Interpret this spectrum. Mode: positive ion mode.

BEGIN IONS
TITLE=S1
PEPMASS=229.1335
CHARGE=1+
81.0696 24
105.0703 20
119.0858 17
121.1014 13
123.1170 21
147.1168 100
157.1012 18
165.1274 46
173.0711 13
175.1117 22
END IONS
Best ion formula, uncertain: C14H17N2O+. It comes off at 6.9 min.
Fragment ions: 81.0696 = C6H9+ | 105.0703 = C8H9+ | 119.0858 = C9H11+ | 121.1014 = C9H13+ | 147.1168 = C11H15+ | 157.1012 = C12H13+ | 173.0711 = C10H9N2O+ | 175.1117 = C12H15O+

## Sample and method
Source given for the study: environmental samples
Mass spectrometer: Q Exactive
Sample: material: seawater dissolved organic matter; extract: solid phase extraction (PPL), methanol elution; setting: nearshore; depth (m): 15; method: C18 reverse phase, Q Exactive
Dataset: DOM samples from Aruba 2019
Accession: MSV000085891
